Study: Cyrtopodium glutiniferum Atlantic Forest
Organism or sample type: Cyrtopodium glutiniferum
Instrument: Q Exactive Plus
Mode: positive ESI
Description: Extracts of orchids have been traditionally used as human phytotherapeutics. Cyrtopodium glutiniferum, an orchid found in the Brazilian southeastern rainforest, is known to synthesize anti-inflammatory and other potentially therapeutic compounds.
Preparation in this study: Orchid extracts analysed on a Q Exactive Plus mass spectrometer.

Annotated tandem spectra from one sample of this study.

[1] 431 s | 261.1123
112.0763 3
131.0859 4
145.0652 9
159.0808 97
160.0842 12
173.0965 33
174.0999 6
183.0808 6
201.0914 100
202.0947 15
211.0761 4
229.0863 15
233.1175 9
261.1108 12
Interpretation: Ion formula C15H17O4+; adduct and structure open. (p = 0.97).
Peaks:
- 261.1108 = precursor
- 233.1175 = C14H17O3+ (loss of CO)
- 229.0863 = C14H13O3+ (loss of CH4O)
- 201.0914 = C13H13O2+ (loss of C2H4O2)
- 183.0808 = C13H11O+ (loss of C2H6O3)
- 173.0965 = C12H13O+ (loss of C3H4O3)
- 159.0808 = C11H11O+ (loss of C4H6O3)
- 145.0652 = C10H9O+ (loss of C5H8O3)
- 131.0859 = C10H11+ (loss of C5H6O4)

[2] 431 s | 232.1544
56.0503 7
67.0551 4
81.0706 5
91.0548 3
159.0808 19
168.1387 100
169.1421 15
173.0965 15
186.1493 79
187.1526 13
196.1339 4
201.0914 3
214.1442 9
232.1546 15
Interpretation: Ion formula C11H22NO4+; adduct and structure open. Likely class: Carboxylic acids and derivatives. (p = 1.00).
Peaks:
- 232.1546 = precursor
- 214.1442 = C11H20NO3+ (loss of H2O)
- 186.1493 = C10H20NO2+ (loss of CH2O2)
- 168.1387 = C10H18NO+ (loss of CH2O2 + H2O)
- 81.0706 = C6H9+ (loss of C5H13NO4)
- 56.0503 = C3H6N+ (loss of C8H16O4)

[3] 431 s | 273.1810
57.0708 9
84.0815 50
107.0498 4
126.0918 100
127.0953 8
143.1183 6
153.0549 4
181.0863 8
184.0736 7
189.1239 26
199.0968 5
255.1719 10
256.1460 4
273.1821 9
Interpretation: Ion C13H25N2O4+, likely [M+H]+ of C13H24N2O4; structure open. Likely class: Carboxylic acids and derivatives. (p = 0.97).
Peaks:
- 273.1821 = precursor
- 255.1719 = C13H23N2O3+ (loss of H2O)
- 199.0968 = C10H15O4+ (loss of C3H10N2)
- 189.1239 = C8H17N2O3+ (loss of C5H8O)
- 181.0863 = C10H13O3+ (loss of C3H12N2O)
- 143.1183 = C7H15N2O+ (loss of C6H10O3)
- 126.0918 = C7H12NO+ (loss of C6H13NO3)
- 84.0815 = C5H10N+ (loss of C8H15NO4)
- 57.0708 = C4H9+
Ranked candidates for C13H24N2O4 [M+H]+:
- 0.15 CCCCC(=O)NC(CCCCNC(C)=O)C(=O)O (in silico)
- 0.10 2-acetamido-6-(pentanoylamino)hexanoic acid, CCCCC(=O)NCCCCC(NC(C)=O)C(=O)O
- 0.03 CC(=O)NCCCCC(NC(=O)CC(C)C)C(=O)O (in silico)
- 0.72 something else

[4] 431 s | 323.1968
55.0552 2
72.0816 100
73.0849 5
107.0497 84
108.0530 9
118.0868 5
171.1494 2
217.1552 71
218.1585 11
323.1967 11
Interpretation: Ion C17H27N2O4+, likely [M+H]+ of C17H26N2O4; structure open. Likely class: Carboxylic acids and derivatives. (p = 0.99).
Peaks:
- 323.1967 = precursor
- 217.1552 = C10H21N2O3+ (loss of C7H6O)
- 118.0868 = C5H12NO2+
- 107.0497 = C7H7O+
- 72.0816 = C4H10N+

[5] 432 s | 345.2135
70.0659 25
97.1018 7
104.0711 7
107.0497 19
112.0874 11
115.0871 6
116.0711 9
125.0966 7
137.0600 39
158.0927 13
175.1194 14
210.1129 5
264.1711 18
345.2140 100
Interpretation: Ion C15H29N4O5+, likely [M+H]+ of C15H28N4O5; structure open. (p = 0.97).
Peaks:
- 345.2140 = precursor
- 264.1711 = C14H22N3O2+ (loss of CH7NO3)
- 210.1129 = C11H16NO3+ (loss of C4H13N3O2)
- 175.1194 = C6H15N4O2+ (loss of C9H14O3)
- 158.0927 = C6H12N3O2+ (loss of C9H17NO3)
- 137.0600 = C8H9O2+
- 125.0966 = C8H13O+
- 116.0711 = C5H10NO2+
- 115.0871 = C5H11N2O+
- 112.0874 = C5H10N3+
- 107.0497 = C7H7O+
- 104.0711 = C4H10NO2+
- 97.1018 = C7H13+
- 70.0659 = C4H8N+
Ranked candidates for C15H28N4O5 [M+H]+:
- 0.21 N=C(N)NCCCC(NC(=O)CCCCCCCC(=O)O)C(=O)O (in silico)
- 0.79 something else

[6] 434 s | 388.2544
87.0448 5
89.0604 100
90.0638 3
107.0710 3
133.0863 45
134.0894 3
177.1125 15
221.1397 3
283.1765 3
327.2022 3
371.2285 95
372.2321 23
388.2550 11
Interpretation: Best structure, with high confidence: Octaethylene glycol, OCCOCCOCCOCCOCCOCCOCCOCCO (C16H34O9, [M+NH4]+). Likely class: Organooxygen compounds. (p = 0.91).
Peaks:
- 388.2550 = precursor
- 371.2285 = C16H35O9+ (loss of NH3)
- 177.1125 = C8H17O4+ (*CCOCCOCCOCCO)
- 133.0863 = C6H13O3+ (*CCOCCOCCO)
- 89.0604 = C4H9O2+ (*CCOCCO)
- 87.0448 = C4H7O2+
Ranked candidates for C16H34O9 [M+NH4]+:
- 0.91 Octaethylene glycol, OCCOCCOCCOCCOCCOCCOCCOCCO
- 0.09 something else

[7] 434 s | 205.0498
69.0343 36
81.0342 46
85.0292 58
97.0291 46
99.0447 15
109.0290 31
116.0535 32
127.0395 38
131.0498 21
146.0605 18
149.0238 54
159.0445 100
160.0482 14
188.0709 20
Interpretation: Ion formula C11H9O4+; adduct and structure open. (p = 1.00).
Peaks:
- 159.0445 = C10H7O2+ (loss of CH2O2)
- 149.0238 = C8H5O3+ (loss of C3H4O)
- 131.0498 = C9H7O+ (loss of C2H2O3)
- 109.0290 = C6H5O2+ (loss of C5H4O2)
- 97.0291 = C5H5O2+ (loss of C6H4O2)
- 85.0292 = C4H5O2+ (loss of C7H4O2)
- 81.0342 = C5H5O+ (loss of C6H4O3)
- 69.0343 = C4H5O+ (loss of C7H4O3)

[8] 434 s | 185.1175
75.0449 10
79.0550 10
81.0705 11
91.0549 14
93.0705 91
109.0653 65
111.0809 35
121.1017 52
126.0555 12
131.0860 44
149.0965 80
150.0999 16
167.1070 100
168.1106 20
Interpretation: Ion formula C10H17O3+; adduct and structure open. (p = 1.00).
Peaks:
- 167.1070 = C10H15O2+ (loss of H2O)
- 149.0965 = C10H13O+ (loss of 2 H2O)
- 131.0860 = C10H11+ (loss of 3 H2O)
- 121.1017 = C9H13+ (loss of CH2O2 + H2O)
- 111.0809 = C7H11O+ (loss of C3H6O2)
- 109.0653 = C7H9O+ (loss of C3H8O2)
- 93.0705 = C7H9+ (loss of C3H8O3)
- 91.0549 = C7H7+ (loss of C3H10O3)
- 81.0705 = C6H9+ (loss of C4H8O3)
- 79.0550 = C6H7+ (loss of C4H10O3)
- 75.0449 = C3H7O2+ (loss of C7H10O)

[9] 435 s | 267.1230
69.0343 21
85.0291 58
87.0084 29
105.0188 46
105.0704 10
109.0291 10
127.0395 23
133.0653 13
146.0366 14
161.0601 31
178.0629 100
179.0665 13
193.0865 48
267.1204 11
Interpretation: Ion C14H19O5+, likely [M+H]+ of C14H18O5; structure open. (p = 0.89).
Peaks:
- 193.0865 = C11H13O3+ (loss of C3H6O2)
- 178.0629 = C10H10O3+•
- 161.0601 = C10H9O2+ (loss of C4H10O3)
- 146.0366 = C9H6O2+•
- 133.0653 = C9H9O+ (loss of C5H10O4)
- 127.0395 = C6H7O3+ (loss of C8H12O2)
- 109.0291 = C6H5O2+ (loss of C8H14O3)
- 105.0704 = C8H9+ (loss of C6H10O5)
- 105.0188 = C3H5O4+ (loss of C11H14O)
- 87.0084 = C3H3O3+ (loss of C11H16O2)
- 85.0291 = C4H5O2+ (loss of C10H14O3)
- 69.0343 = C4H5O+ (loss of C10H14O4)

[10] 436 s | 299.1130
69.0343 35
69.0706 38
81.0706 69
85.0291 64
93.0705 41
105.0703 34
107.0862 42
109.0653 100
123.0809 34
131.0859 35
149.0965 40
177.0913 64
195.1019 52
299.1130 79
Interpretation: Ion C14H19O7+, likely [M+H]+ of C14H18O7; structure open. (p = 0.85).
Peaks:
- 299.1130 = precursor
- 195.1019 = C11H15O3+ (loss of C3H4O4)
- 177.0913 = C11H13O2+ (loss of C3H6O5)
- 149.0965 = C10H13O+ (loss of C4H6O6)
- 131.0859 = C10H11+ (loss of C4H8O7)
- 123.0809 = C8H11O+ (loss of C6H8O6)
- 109.0653 = C7H9O+ (loss of C7H10O6)
- 107.0862 = C8H11+ (loss of C6H8O7)
- 105.0703 = C8H9+ (loss of C6H10O7)
- 93.0705 = C7H9+
- 85.0291 = C4H5O2+
- 81.0706 = C6H9+
- 69.0706 = C5H9+
- 69.0343 = C4H5O+

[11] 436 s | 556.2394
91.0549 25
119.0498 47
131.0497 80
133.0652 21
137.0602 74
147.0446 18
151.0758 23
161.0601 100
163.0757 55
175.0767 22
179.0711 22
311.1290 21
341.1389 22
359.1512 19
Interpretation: Ion formula C26H38NO12+; adduct and structure open. (p = 1.00).
Peaks:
- 359.1512 = C20H23O6+ (loss of C6H15NO6)
- 179.0711 = C10H11O3+
- 175.0767 = C11H11O2+
- 163.0757 = C10H11O2+
- 161.0601 = C10H9O2+
- 151.0758 = C9H11O2+
- 147.0446 = C9H7O2+
- 137.0602 = C8H9O2+
- 133.0652 = C9H9O+
- 131.0497 = C9H7O+
- 119.0498 = C8H7O+
- 91.0549 = C7H7+

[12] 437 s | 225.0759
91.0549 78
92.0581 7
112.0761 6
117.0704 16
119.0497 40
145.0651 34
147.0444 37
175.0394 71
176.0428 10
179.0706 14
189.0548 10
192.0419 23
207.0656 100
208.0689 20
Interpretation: C11H12O5, [M+H]+: Sinapic acid or an isomer (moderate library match). O(C)c1cc(C=CC(=O)O)cc(OC)c1O. Class: Phenylpropanoids and polyketides / Cinnamic acids and derivatives.
Peaks:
- 207.0656 = C11H11O4+ (loss of H2O)
- 192.0419 = C10H8O4+•
- 179.0706 = C10H11O3+ (loss of CH2O2)
- 175.0394 = C10H7O3+ (loss of CH6O2)
- 147.0444 = C9H7O2+ (loss of C2H6O3)
- 119.0497 = C8H7O+ (loss of C3H6O4)
- 91.0549 = C7H7+ (loss of C4H6O5)

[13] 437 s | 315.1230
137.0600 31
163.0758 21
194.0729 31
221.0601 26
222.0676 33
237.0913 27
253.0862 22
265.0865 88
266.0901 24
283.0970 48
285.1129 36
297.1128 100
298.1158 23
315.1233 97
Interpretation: Ion formula C18H19O5+; adduct and structure open. (p = 1.00).
Peaks:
- 315.1233 = precursor
- 297.1128 = C18H17O4+ (loss of H2O)
- 285.1129 = C17H17O4+ (loss of CH2O)
- 283.0970 = C17H15O4+ (loss of CH4O)
- 265.0865 = C17H13O3+ (loss of CH6O2)
- 253.0862 = C16H13O3+ (loss of C2H6O2)
- 237.0913 = C16H13O2+ (loss of C2H6O3)
- 222.0676 = C15H10O2+•
- 221.0601 = C15H9O2+ (loss of C3H10O3)
- 194.0729 = C14H10O+•
- 163.0758 = C10H11O2+ (loss of C8H8O3)
- 137.0600 = C8H9O2+ (loss of C10H10O3)

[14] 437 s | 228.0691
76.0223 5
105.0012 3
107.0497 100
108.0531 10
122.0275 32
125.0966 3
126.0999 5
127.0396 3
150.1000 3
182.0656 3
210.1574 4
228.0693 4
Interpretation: Ion C10H14NO3S+, likely [M+H]+ of C10H13NO3S; structure open. Likely class: Carboxylic acids and derivatives. (p = 0.99).
Peaks:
- 228.0693 = precursor
- 122.0275 = C3H8NO2S+ (loss of C7H6O)
- 107.0497 = C7H7O+ (loss of C3H7NO2S)
- 76.0223 = C2H6NS+ (loss of C8H8O3)
Ranked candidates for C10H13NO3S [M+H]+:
- 0.12 2-[(2-hydroxyphenyl)methylamino]-3-sulfanylpropanoic acid, O=C(O)C(CS)NCc1ccccc1O
- 0.88 something else

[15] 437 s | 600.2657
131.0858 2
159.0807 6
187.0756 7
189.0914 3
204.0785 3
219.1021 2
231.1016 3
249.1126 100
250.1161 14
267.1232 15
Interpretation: Lyoniresinol 9'-glucoside, C28H38O13, [M+NH4]+, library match (level 2). SMILES COc1cc(C2c3c(cc(OC)c(O)c3OC)CC(CO)C2COC2OC(CO)C(O)C(O)C2O)cc(OC)c1O Alternative with the same formula: COc1cc(C2c3cc(OC)c(OC4OC(CO)C(O)C(O)C4O)c(OC)c3CC(CO)C2CO)cc(OC)c1O. (Lignans, neolignans and related compounds > Lignan glycosides).
Peaks:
- 267.1232 = C14H19O5+
- 249.1126 = C14H17O4+
- 231.1016 = C14H15O3+
- 219.1021 = C13H15O3+
- 189.0914 = C12H13O2+
- 187.0756 = C12H11O2+
- 159.0807 = C11H11O+
- 131.0858 = C10H11+

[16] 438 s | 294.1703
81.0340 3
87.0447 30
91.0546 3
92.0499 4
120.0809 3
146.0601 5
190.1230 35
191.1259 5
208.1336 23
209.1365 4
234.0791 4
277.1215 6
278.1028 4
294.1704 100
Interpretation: Ion formula C16H24NO4+; adduct and structure open. (p = 0.98).
Peaks:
- 294.1704 = precursor
- 208.1336 = C12H18NO2+ (loss of C4H6O2)
- 190.1230 = C12H16NO+ (loss of C4H8O3)
- 146.0601 = C9H8NO+ (loss of C7H16O3)
- 120.0809 = C8H10N+ (loss of C8H14O4)
- 92.0499 = C6H6N+
- 91.0546 = C7H7+
- 87.0447 = C4H7O2+
- 81.0340 = C5H5O+

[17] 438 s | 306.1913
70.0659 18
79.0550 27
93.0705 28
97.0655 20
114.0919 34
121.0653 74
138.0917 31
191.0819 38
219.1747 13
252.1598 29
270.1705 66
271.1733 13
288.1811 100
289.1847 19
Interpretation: Ion C14H28NO6+, likely [M+H]+ of C14H27NO6; structure open. (p = 0.98).
Peaks:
- 288.1811 = C14H26NO5+ (loss of H2O)
- 270.1705 = C14H24NO4+ (loss of 2 H2O)
- 252.1598 = C14H22NO3+ (loss of 3 H2O)
- 138.0917 = C8H12NO+ (loss of C6H16O5)
- 121.0653 = C8H9O+ (loss of C6H19NO5)
- 114.0919 = C6H12NO+ (loss of C8H16O5)
- 97.0655 = C6H9O+
- 93.0705 = C7H9+
- 79.0550 = C6H7+
- 70.0659 = C4H8N+

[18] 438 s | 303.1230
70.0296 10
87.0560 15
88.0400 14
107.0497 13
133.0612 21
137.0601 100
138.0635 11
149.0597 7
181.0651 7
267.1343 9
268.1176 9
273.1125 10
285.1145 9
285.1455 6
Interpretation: Ion formula C17H19O5+; adduct and structure open. (p = 0.93).
Peaks:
- 273.1125 = C16H17O4+ (loss of CH2O)
- 181.0651 = C13H9O+ (loss of C4H10O4)
- 149.0597 = C9H9O2+ (loss of C8H10O3)
- 137.0601 = C8H9O2+ (loss of C9H10O3)
- 107.0497 = C7H7O+ (loss of C10H12O4)

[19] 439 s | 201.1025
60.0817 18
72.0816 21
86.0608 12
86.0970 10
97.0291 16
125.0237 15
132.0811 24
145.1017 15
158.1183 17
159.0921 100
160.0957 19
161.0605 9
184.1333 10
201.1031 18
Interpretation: Ion formula C12H13N2O+; adduct and structure open. (p = 0.99).
Peaks:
- 201.1031 = precursor
- 159.0921 = C10H11N2+ (loss of C2H2O)
- 145.1017 = C11H13+ (loss of CN2O)
- 132.0811 = C9H10N+ (loss of C3H3NO)
- 86.0608 = C4H8NO+ (loss of C8H5N)

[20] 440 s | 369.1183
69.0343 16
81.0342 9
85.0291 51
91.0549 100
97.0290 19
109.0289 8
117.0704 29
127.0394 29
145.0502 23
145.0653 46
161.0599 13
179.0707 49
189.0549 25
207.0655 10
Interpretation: Ion formula C17H21O9+; adduct and structure open. (p = 0.99).
Peaks:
- 207.0655 = C11H11O4+ (loss of C6H10O5)
- 189.0549 = C11H9O3+ (loss of C6H12O6)
- 179.0707 = C10H11O3+ (loss of C7H10O6)
- 161.0599 = C10H9O2+
- 145.0653 = C10H9O+
- 145.0502 = C6H9O4+
- 127.0394 = C6H7O3+
- 117.0704 = C9H9+
- 109.0289 = C6H5O2+
- 97.0290 = C5H5O2+
- 91.0549 = C7H7+
- 85.0291 = C4H5O2+
- 81.0342 = C5H5O+
- 69.0343 = C4H5O+

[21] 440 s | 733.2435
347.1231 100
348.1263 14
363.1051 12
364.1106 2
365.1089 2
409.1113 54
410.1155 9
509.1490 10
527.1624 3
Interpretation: No annotation.

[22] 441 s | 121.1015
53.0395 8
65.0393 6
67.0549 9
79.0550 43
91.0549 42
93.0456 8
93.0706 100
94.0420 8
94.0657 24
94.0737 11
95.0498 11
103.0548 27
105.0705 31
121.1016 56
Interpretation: Ion formula C9H13+; adduct and structure open. (p = 0.96).
Peaks:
- 121.1016 = precursor
- 105.0705 = C8H9+ (loss of CH4)
- 93.0706 = C7H9+ (loss of C2H4)
- 91.0549 = C7H7+ (loss of C2H6)
- 79.0550 = C6H7+ (loss of C3H6)
- 67.0549 = C5H7+ (loss of C4H6)
- 65.0393 = C5H5+ (loss of C4H8)
- 53.0395 = C4H5+ (loss of C5H8)

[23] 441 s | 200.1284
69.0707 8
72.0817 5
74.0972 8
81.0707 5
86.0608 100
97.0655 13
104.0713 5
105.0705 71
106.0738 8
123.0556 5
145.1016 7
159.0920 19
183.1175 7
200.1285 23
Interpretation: Ion formula C10H18NO3+; adduct and structure open. (p = 0.98).
Peaks:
- 200.1285 = precursor
- 105.0705 = C8H9+ (loss of C2H9NO3)
- 104.0713 = C4H10NO2+ (loss of C6H8O)
- 97.0655 = C6H9O+ (loss of C4H9NO2)
- 86.0608 = C4H8NO+ (loss of C6H10O2)
- 81.0707 = C6H9+ (loss of C4H9NO3)
- 74.0972 = C4H12N+ (loss of C6H6O3)
- 72.0817 = C4H10N+ (loss of C6H8O3)
- 69.0707 = C5H9+ (loss of C5H9NO3)

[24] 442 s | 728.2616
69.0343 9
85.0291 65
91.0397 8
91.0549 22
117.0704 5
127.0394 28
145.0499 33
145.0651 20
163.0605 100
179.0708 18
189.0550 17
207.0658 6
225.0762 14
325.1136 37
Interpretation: Ion formula C29H46NO20+; adduct and structure open. Likely class: Organooxygen compounds. (p = 0.97).
Peaks:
- 325.1136 = C12H21O10+
- 225.0762 = C11H13O5+
- 207.0658 = C11H11O4+
- 189.0550 = C11H9O3+
- 179.0708 = C10H11O3+
- 163.0605 = C6H11O5+
- 145.0651 = C10H9O+
- 145.0499 = C6H9O4+
- 127.0394 = C6H7O3+
- 117.0704 = C9H9+
- 91.0549 = C7H7+
- 91.0397 = C3H7O3+
- 85.0291 = C4H5O2+
- 69.0343 = C4H5O+

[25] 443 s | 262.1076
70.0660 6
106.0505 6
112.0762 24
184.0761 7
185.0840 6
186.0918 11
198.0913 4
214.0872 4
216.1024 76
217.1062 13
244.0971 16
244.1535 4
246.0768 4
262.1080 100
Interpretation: Ion C14H16NO4+, likely [M+H]+ of C14H15NO4; structure open. (p = 0.85).
Peaks:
- 262.1080 = precursor
- 246.0768 = C13H12NO4+ (loss of CH4)
- 244.0971 = C14H14NO3+ (loss of H2O)
- 216.1024 = C13H14NO2+ (loss of CH2O2)
- 214.0872 = C13H12NO2+ (loss of CH4O2)
- 198.0913 = C13H12NO+ (loss of CH2O2 + H2O)
- 186.0918 = C12H12NO+ (loss of C2H4O3)
- 184.0761 = C12H10NO+ (loss of C2H6O3)
- 112.0762 = C6H10NO+ (loss of C8H6O3)
- 106.0505 = C3H8NO3+ (loss of C11H8O)
- 70.0660 = C4H8N+ (loss of C10H8O4)

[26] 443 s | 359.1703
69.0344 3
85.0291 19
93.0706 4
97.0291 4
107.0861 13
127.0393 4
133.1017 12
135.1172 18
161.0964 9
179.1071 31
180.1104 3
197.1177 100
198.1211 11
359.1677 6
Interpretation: Ion formula C17H27O8+; adduct and structure open. Likely class: Organooxygen compounds. (p = 1.00).
Peaks:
- 359.1677 = precursor
- 197.1177 = C11H17O3+ (loss of C6H10O5)
- 179.1071 = C11H15O2+ (loss of C6H12O6)
- 161.0964 = C11H13O+ (loss of C6H14O7)
- 135.1172 = C10H15+
- 133.1017 = C10H13+
- 107.0861 = C8H11+
- 97.0291 = C5H5O2+
- 93.0706 = C7H9+
- 85.0291 = C4H5O2+

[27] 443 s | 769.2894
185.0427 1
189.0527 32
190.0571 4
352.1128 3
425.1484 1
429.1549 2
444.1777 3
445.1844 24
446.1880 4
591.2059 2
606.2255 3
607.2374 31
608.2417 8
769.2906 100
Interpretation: Ion C34H50NaO18+, likely [M+Na]+ of C34H50O18; structure open. Likely class: Lignan glycosides. (p = 0.97).
Peaks:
- 769.2906 = precursor
- 607.2374 = C28H40NaO13+ (loss of C6H10O5)
- 591.2059 = C27H36NaO13+ (loss of C7H14O5)
- 445.1844 = C22H30NaO8+
- 444.1777 = C22H29NaO8+•
- 189.0527 = C9H10NaO3+
- 185.0427 = C6H10NaO5+
Ranked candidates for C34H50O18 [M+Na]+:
- 0.22 COc1cc(CC(CO)C(CO)Cc2cc(OC)c(OC3OC(CO)C(O)C(O)C3O)c(OC)c2)cc(OC)c1OC1OC(CO)C(O)C(O)C1O (in silico)
- 0.78 something else

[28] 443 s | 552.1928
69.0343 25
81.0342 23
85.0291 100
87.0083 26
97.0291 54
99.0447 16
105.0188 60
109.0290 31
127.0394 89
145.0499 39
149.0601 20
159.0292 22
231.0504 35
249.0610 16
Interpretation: Ion C22H34NO15+, likely [M+NH4]+ of C22H30O15; structure open. (p = 0.98).
Peaks:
- 249.0610 = C9H13O8+
- 231.0504 = C9H11O7+
- 159.0292 = C6H7O5+
- 149.0601 = C9H9O2+
- 145.0499 = C6H9O4+
- 127.0394 = C6H7O3+
- 109.0290 = C6H5O2+
- 105.0188 = C3H5O4+
- 99.0447 = C5H7O2+
- 97.0291 = C5H5O2+
- 87.0083 = C3H3O3+
- 85.0291 = C4H5O2+
- 81.0342 = C5H5O+
- 69.0343 = C4H5O+

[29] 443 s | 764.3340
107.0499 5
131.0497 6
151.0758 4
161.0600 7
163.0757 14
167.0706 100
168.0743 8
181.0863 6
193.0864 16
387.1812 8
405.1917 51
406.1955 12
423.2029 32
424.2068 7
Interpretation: Ion C34H54NO18+, likely [M+NH4]+ of C34H50O18; structure open. Likely class: Lignan glycosides. (p = 0.99).
Peaks:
- 423.2029 = C22H31O8+
- 405.1917 = C22H29O7+
- 387.1812 = C22H27O6+
- 193.0864 = C11H13O3+
- 181.0863 = C10H13O3+
- 167.0706 = C9H11O3+
- 163.0757 = C10H11O2+
- 161.0600 = C10H9O2+
- 151.0758 = C9H11O2+
- 131.0497 = C9H7O+
- 107.0499 = C7H7O+

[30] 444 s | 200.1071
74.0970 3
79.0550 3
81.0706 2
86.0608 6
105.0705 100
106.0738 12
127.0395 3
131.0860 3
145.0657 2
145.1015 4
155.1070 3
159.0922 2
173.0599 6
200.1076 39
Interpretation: Ion formula C13H14NO+; adduct and structure open. (p = 0.96).
Peaks:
- 200.1076 = precursor
- 105.0705 = C8H9+ (loss of C5H5NO)
- 86.0608 = C4H8NO+ (loss of C9H6)

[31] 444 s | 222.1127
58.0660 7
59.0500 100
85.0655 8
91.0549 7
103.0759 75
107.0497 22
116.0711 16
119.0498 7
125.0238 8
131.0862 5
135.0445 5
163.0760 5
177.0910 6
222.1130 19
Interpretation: Ion formula C12H16NO3+; adduct and structure open. (p = 0.99).
Peaks:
- 222.1130 = precursor
- 177.0910 = C11H13O2+ (loss of CH3NO)
- 163.0760 = C10H11O2+ (loss of C2H5NO)
- 135.0445 = C8H7O2+ (loss of C4H9NO)
- 131.0862 = C10H11+ (loss of C2H5NO3)
- 125.0238 = C6H5O3+ (loss of C6H11N)
- 119.0498 = C8H7O+ (loss of C4H9NO2)
- 116.0711 = C5H10NO2+ (loss of C7H6O)
- 107.0497 = C7H7O+ (loss of C5H9NO2)
- 103.0759 = C5H11O2+ (loss of C7H5NO)
- 91.0549 = C7H7+ (loss of C5H9NO3)
- 85.0655 = C5H9O+ (loss of C7H7NO2)
- 59.0500 = C3H7O+ (loss of C9H9NO2)
- 58.0660 = C3H8N+ (loss of C9H8O3)

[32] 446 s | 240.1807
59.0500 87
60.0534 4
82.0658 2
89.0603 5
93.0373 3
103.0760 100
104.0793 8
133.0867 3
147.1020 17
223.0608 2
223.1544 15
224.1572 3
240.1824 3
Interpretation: Best structure, with high confidence: Tetraglyme, COCCOCCOCCOCCOC (C10H22O5, [M+NH4]+). Likely class: Organooxygen compounds. (p = 0.98).
Peaks:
- 240.1824 = precursor
- 223.1544 = C10H23O5+ (loss of NH3)
- 147.1020 = C7H15O3+ (*CCOCCOCCOC)
- 103.0760 = C5H11O2+ (*CCOCCOC)
- 89.0603 = C4H9O2+ (*COCCOC)
- 59.0500 = C3H7O+ (loss of C7H19NO4)
Ranked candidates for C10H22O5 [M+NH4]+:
- 0.98 Tetraglyme, COCCOCCOCCOCCOC
- 0.02 something else

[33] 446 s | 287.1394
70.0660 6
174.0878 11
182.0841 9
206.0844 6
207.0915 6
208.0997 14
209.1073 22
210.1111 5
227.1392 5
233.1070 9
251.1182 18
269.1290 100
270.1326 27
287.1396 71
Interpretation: Ion C16H19N2O3+, likely [M+H]+ of C16H18N2O3; structure open. Likely class: Harmala alkaloids. (p = 1.00).
Peaks:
- 287.1396 = precursor
- 269.1290 = C16H17N2O2+ (loss of H2O)
- 251.1182 = C16H15N2O+ (loss of 2 H2O)
- 209.1073 = C14H13N2+ (loss of C2H6O3)
- 208.0997 = C14H12N2+•
- 70.0660 = C4H8N+
